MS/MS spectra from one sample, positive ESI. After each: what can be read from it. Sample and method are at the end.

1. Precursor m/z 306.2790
67.055 (64, C5H7+), 69.071 (18, C5H9+), 81.071 (93, C6H9+), 93.070 (22, C7H9+), 95.086 (100, C7H11+), 107.086 (22, C8H11+), 109.102 (55, C8H13+), 121.102 (27, C9H13+), 123.117 (26, C9H15+), 135.117 (19, C10H15+), 149.133 (15, C11H17+), 271.242 (24, C20H31+ (H2O + NH3 lost)), 289.253 (82, C20H33O+ (NH3 lost)), 306.279 (77, C20H36NO+ precursor)
Annotation: The ion is C20H36NO+. CE 30.

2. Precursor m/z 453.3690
69.070 (7, C5H9+), 81.070 (10, C6H9+), 83.086 (15, C6H11+), 95.086 (12, C7H11+), 111.081 (12, C7H11O+), 128.107 (13, C7H14NO+), 138.091 (7, C8H12NO+), 139.075 (28, C8H11O2+), 140.107 (6, C8H14NO+), 156.102 (100, C8H14NO2+), 174.113 (93, C8H16NO3+), 245.226 (6), 263.237 (8, C18H31O+), 280.264 (20, C18H34NO+)
Annotation: Tentative composition C26H49N2O4+. CE 30.

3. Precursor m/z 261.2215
67.055 (15, C5H7+), 79.055 (10, C6H7+), 81.071 (20, C6H9+), 93.071 (14, C7H9+), 95.086 (16, C7H11+), 107.086 (12, C8H11+), 109.102 (9, C8H13+), 121.101 (19, C9H13+), 135.117 (13, C10H15+), 147.117 (9, C11H15+), 149.133 (9, C11H17+), 163.112 (13, C11H15O+ (C7H14 lost)), 243.211 (31, C18H27+ (H2O lost)), 261.221 (100, C18H29O+ precursor)
Annotation: The ion is C18H29O+. Class: Fatty Acyls. CE 30.

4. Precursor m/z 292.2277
57.071 (47, C4H9+), 67.055 (14, C5H7+), 81.071 (18, C6H9+), 95.050 (28, C6H7O+), 107.086 (18, C8H11+), 127.112 (21, C8H15O+), 149.096 (53, C10H13O+), 163.112 (27, C11H15O+), 165.128 (17, C11H17O+), 177.128 (20, C12H17O+), 179.143 (50, C12H19O+), 247.206 (24, C17H27O+ (CH3NO lost)), 275.201 (100, C18H27O2+ (NH3 lost)), 292.227 (35, C18H30NO2+ precursor)
Annotation: Tentative composition C18H30NO2+. CE 30.

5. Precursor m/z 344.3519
57.071 (6, C4H9+), 70.066 (7), 71.086 (3, C5H11+), 84.081 (4), 88.076 (33), 95.086 (2, C7H11+), 102.092 (8), 106.087 (11), 116.107 (6), 281.267 (3), 283.263 (14), 299.277 (5), 326.341 (19), 344.352 (100, C21H46NO2+ precursor)
Annotation: The ion is C21H46NO2+. CE 30.

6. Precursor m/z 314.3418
57.071 (3, C4H9+), 62.061 (2, C2H8NO+), 71.086 (2, C5H11+), 81.070 (1, C6H9+), 85.102 (1, C6H13+), 95.086 (1, C7H11+), 156.175 (1, C10H22N+), 174.185 (4, C10H24NO+), 184.206 (1, C12H26N+), 202.217 (3, C12H28NO+), 258.279 (3, C16H36NO+ (C4H8 lost)), 279.232 (1), 296.331 (1), 314.342 (100, C20H44NO+ precursor)
Annotation: Likely formula C20H43NO ([M+H]+, ion C20H44NO+). Class: Organonitrogen compounds. CE 30.
Possible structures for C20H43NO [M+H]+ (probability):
- 0.24 2-[decyl(octyl)amino]ethanol, CCCCCCCCCCN(CCO)CCCCCCCC
- 0.76 something else

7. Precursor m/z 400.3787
55.055 (3, C4H7+), 59.061 (1), 69.071 (3, C5H9+), 70.066 (5, C4H8N+), 83.086 (3, C6H11+), 85.029 (6, C4H5O2+), 88.076 (16, C4H10NO+), 102.092 (7, C5H12NO+), 133.065 (2), 233.117 (1), 338.342 (30, C22H44NO+ (C2H6O2 lost)), 382.369 (2, C24H48NO2+ (H2O lost)), 400.379 (100, C24H50NO3+ precursor)
Annotation: Likely formula C24H49NO3 ([M+H]+, ion C24H50NO3+). Class: Organonitrogen compounds. CE 30.
Possible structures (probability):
- 0.34 CCCCCCCCC=CCCCCCCCCN(CCO)CCOCCO as [M+H]+
- 0.04 tris(2-hydroxyethyl)-[(Z)-octadec-9-enyl]azanium, CCCCCCCCC=CCCCCCCCC[N+](CCO)(CCO)CCO as [M]+
- 0.62 something else

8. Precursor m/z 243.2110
67.055 (6, C5H7+), 81.071 (6, C6H9+), 95.086 (6, C7H11+), 105.070 (8, C8H9+), 119.086 (8, C9H11+), 131.086 (16, C10H11+), 133.101 (7, C10H13+), 145.101 (15, C11H13+ (C7H14 lost)), 147.117 (7, C11H15+ (C7H12 lost)), 159.117 (14, C12H15+ (C6H12 lost)), 161.133 (10, C12H17+ (C6H10 lost)), 173.132 (15, C13H17+ (C5H10 lost)), 187.148 (10, C14H19+ (C4H8 lost)), 243.211 (100, C18H27+ precursor)
Annotation: The ion is C18H27+. Possibly formed in the source. CE 30.

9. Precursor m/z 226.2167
57.071 (22, C4H9+), 69.071 (69, C5H9+), 81.070 (20, C6H9+), 83.086 (42, C6H11+), 95.086 (22, C7H11+), 97.102 (33, C7H13+), 109.102 (20, C8H13+), 111.117 (23, C8H15+), 114.092 (20, C6H12NO+), 121.101 (20, C9H13+), 135.117 (29), 191.179 (55, C14H23+ (H2O + NH3 lost)), 209.190 (41, C14H25O+ (NH3 lost)), 226.217 (100, C14H28NO+ precursor)
Annotation: The ion is C14H28NO+. Class: Fatty Acyls. CE 30.

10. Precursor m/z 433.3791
56.050 (8, C3H6N+), 67.055 (5, C5H7+), 95.086 (5, C7H11+), 109.102 (11, C8H13+), 119.086 (5, C9H11+), 154.123 (100, C9H16NO+), 171.149 (82, C9H19N2O+), 398.342 (4, C27H44NO+ (H2O + NH3 lost)), 416.353 (12, C27H46NO2+ (NH3 lost)), 433.379 (46, C27H49N2O2+ precursor)
Annotation: The ion is C27H49N2O2+. CE 30.

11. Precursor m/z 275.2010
57.071 (25, C4H9+), 67.055 (13, C5H7+), 79.055 (10, C6H7+), 81.071 (12, C6H9+), 91.055 (9, C7H7+), 93.070 (9, C7H9+), 95.050 (15, C6H7O+), 107.050 (23, C7H7O+), 149.096 (9, C10H13O+), 177.127 (20, C12H17O+ (C6H10O lost)), 179.143 (48, C12H19O+ (C6H8O lost)), 231.174 (15, C16H23O+ (C2H4O lost)), 247.206 (40, C17H27O+ (CO lost)), 275.201 (100, C18H27O2+ precursor)
Annotation: The ion is C18H27O2+. CE 30.

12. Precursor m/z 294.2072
57.071 (23, C4H9+), 161.096 (35, C11H13O+), 165.055 (15, C9H9O3+), 175.112 (8, C12H15O+), 179.107 (10, C11H15O2+), 203.107 (38), 221.117 (100, C13H17O3+ (C4H11N lost)), 277.180 (6)
Annotation: The ion is C17H28NO3+. Class: Benzene and substituted derivatives. CE 30.

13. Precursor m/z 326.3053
57.071 (15, C4H9+), 67.055 (10, C5H7+), 69.071 (13, C5H9+), 71.086 (16, C5H11+), 81.070 (22, C6H9+), 83.086 (14, C6H11+), 85.102 (7, C6H13+), 95.086 (23, C7H11+), 97.102 (11, C7H13+), 109.101 (11, C8H13+), 155.143 (12, C10H19O+), 263.237 (9), 280.263 (11), 326.305 (100, C20H40NO2+ precursor)
Annotation: The ion is C20H40NO2+. CE 30.

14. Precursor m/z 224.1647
55.019 (40, C3H3O+), 67.055 (39, C5H7+), 81.071 (45, C6H9+), 83.050 (37, C5H7O+), 95.086 (43, C7H11+), 97.029 (80, C5H5O2+), 109.065 (57, C7H9O+), 119.086 (53, C9H11+), 133.101 (39, C10H13+ (C3H9NO2 lost)), 137.096 (34, C9H13O+ (C4H9NO lost)), 161.133 (42, C12H17+ (CH5NO2 lost)), 171.117 (35, C13H15+ (2 H2O + NH3 lost)), 189.128 (32, C13H17O+ (H2O + NH3 lost)), 207.138 (100, C13H19O2+ (NH3 lost))
Annotation: The ion is C13H22NO2+. CE 30.

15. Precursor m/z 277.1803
57.071 (59, C4H9+), 137.060 (7, C8H9O2+), 161.096 (65, C11H13O+), 163.075 (8, C10H11O2+), 165.055 (40, C9H9O3+), 175.112 (16, C12H15O+), 179.107 (30, C11H15O2+ (C6H10O lost)), 203.107 (42, C13H15O2+ (C4H10O lost)), 219.138 (11, C14H19O2+ (C3H6O lost)), 221.117 (100, C13H17O3+ (C4H8 lost))
Annotation: The ion is C17H25O3+. CE 30.
Possible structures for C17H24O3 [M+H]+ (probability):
- 0.10 CC(C)(C)C1=CC(=CC(=O)CO)C=C(C(C)(C)C)C1=O
- 0.90 something else

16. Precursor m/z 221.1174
55.019 (4, C3H3O+), 57.071 (24, C4H9+), 71.050 (10, C4H7O+), 137.060 (19, C8H9O2+ (C5H8O lost)), 161.096 (77, C11H13O+ (C2H4O2 lost)), 165.055 (100, C9H9O3+ (C4H8 lost)), 175.112 (16, C12H15O+ (CH2O2 lost)), 179.107 (89, C11H15O2+ (C2H2O lost)), 193.122 (6, C12H17O2+ (CO lost)), 203.107 (15, C13H15O2+ (H2O lost)), 221.117 (97, C13H17O3+ precursor)
Annotation: The ion is C13H17O3+. Possibly an in-source product of scan 12. CE 30.

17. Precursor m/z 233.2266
67.055 (58, C5H7+), 69.071 (12, C5H9+), 79.055 (30, C6H7+), 81.071 (58, C6H9+), 83.086 (11, C6H11+), 93.070 (42, C7H9+), 95.086 (57, C7H11+), 107.086 (30, C8H11+), 109.102 (19, C8H13+), 121.101 (100, C9H13+), 135.117 (85, C10H15+ (C7H14 lost)), 149.133 (29, C11H17+ (C6H12 lost)), 151.148 (15, C11H19+ (C6H10 lost)), 233.226 (99, C17H29+ precursor)
Annotation: The ion is C17H29+. CE 30.

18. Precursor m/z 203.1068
55.019 (4, C3H3O+), 133.101 (5, C10H13+ (C3H2O2 lost)), 161.096 (100, C11H13O+ (C2H2O lost)), 175.112 (18, C12H15O+ (CO lost)), 203.107 (54, C13H15O2+ precursor)
Annotation: The ion is C13H15O2+. CE 30.

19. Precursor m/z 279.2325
57.071 (83, C4H9+), 67.055 (70, C5H7+), 69.071 (58, C5H9+), 71.086 (40, C5H11+), 81.071 (89, C6H9+), 93.071 (48, C7H9+), 95.086 (65, C7H11+), 107.086 (35, C8H11+), 109.102 (46, C8H13+), 121.102 (39, C9H13+), 135.117 (34, C10H15+), 141.128 (38, C9H17O+), 153.128 (38, C10H17O+), 279.232 (100, C18H31O2+ precursor)
Annotation: The ion is C18H31O2+. CE 30.

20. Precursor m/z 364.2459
94.027 (12, C3H5NNaO+), 137.021 (5, C5H6NaO3+), 150.089 (5, C7H13NNaO+), 166.084 (4, C7H13NNaO2+), 192.100 (4, C9H15NNaO2+), 236.126 (94, C11H19NNaO3+), 250.142 (100, C12H21NNaO3+), 332.220 (17, C18H31NNaO3+ (CH4O lost)), 364.246 (42, C19H35NNaO4+ precursor)
Annotation: The ion is C19H35NNaO4+. This ion alone may not settle the call. CE 30.
